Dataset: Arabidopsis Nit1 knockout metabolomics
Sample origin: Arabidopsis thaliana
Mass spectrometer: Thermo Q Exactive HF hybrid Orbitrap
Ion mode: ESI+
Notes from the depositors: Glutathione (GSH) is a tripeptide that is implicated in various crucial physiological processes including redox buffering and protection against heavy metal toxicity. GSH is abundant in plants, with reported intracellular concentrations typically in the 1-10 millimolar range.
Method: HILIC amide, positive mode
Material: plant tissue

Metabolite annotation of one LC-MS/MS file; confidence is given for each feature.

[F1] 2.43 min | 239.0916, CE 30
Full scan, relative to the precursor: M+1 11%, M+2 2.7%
++++ (> 70 %)	147.0441 [C9H7O2+ (loss of C3H8O3)]
+++ (30–70 %)	95.0492 [C6H7O+] 119.0493 [C8H7O+]
++ (10–30 %)	91.0543 [C7H7+] 179.0704 [C10H11O3+ (loss of C2H4O2)]
+ (≤ 10 %)	239.0915 [C12H15O5+ (precursor)]
Annotation?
Composition C12H15O5+; not identified further. (p = 1.00)

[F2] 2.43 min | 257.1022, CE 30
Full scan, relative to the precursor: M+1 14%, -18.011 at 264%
++++ (> 70 %)	147.0442 [C9H7O2+]
+++ (30–70 %)	67.0544 [C5H7+] 95.0492 [C6H7O+] 119.0493 [C8H7O+] 123.0441 [C7H7O2+] 179.0705 [C10H11O3+ (loss of C2H6O3)]
++ (10–30 %)	91.0544 [C7H7+] 105.0336 [C7H5O+] 137.0599 [C8H9O2+] 155.0701 [C8H11O3+]
What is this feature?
Composition C12H17O6+; not identified further. (p = 1.00).
Chance of each structure for C12H16O6 [M+H]+: C=C(OC1CC(C(=O)OC)=CCC1O)C(=O)OC, p=14%; COC(=O)C1=CC2OC(C)(C(=O)OC)OC2CC1, p=9%; none of these, p=77%

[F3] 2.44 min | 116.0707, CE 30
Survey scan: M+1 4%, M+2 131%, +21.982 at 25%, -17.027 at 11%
++++ (> 70 %)	70.0653 [C4H8N+ (loss of CH2O2)]
++ (10–30 %)	116.0708 [C5H10NO2+ (precursor)]
+ (≤ 10 %)	74.0965
What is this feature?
Composition C5H10NO2+; not identified further. Possibly formed in the source. (p = 1.00)

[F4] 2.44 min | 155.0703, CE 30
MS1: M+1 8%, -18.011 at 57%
++++ (> 70 %)	67.0544 [C5H7+ (loss of C3H4O3)] 95.0492 [C6H7O+ (loss of C2H4O2)]
+++ (30–70 %)	123.0441 [C7H7O2+ (loss of CH4O)]
++ (10–30 %)	113.0598 [C6H9O2+ (loss of C2H2O)] 140.0469
+ (≤ 10 %)	81.0336 [C5H5O+ (loss of C3H6O2)] 93.0335 [C6H5O+ (loss of C2H6O2)] 105.0336 109.1016 155.0706 [C8H11O3+ (precursor)]
Annotation?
Level 3: related to the [M+H-H2O]+ ion of Vanylglycol, COc1cc(C(O)CO)ccc1O, with -C (-12.0000 Da). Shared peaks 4, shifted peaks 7. That gives C8H11O3+. The link is tentative.

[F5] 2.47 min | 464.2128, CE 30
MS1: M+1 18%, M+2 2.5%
++++ (> 70 %)	112.0757 271.1542 [C14H23O5+]
+++ (30–70 %)	117.0550 [C5H9O3+] 140.0709 155.0706 [C8H11O3+] 167.0706 [C9H11O3+] 239.0921 [C12H15O5+]
++ (10–30 %)	70.0653 109.1015 [C8H13+] 464.2100 [C20H34NO11+ (precursor)]
Identity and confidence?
Ion formula probably C20H34NO11+. (p = 0.66)
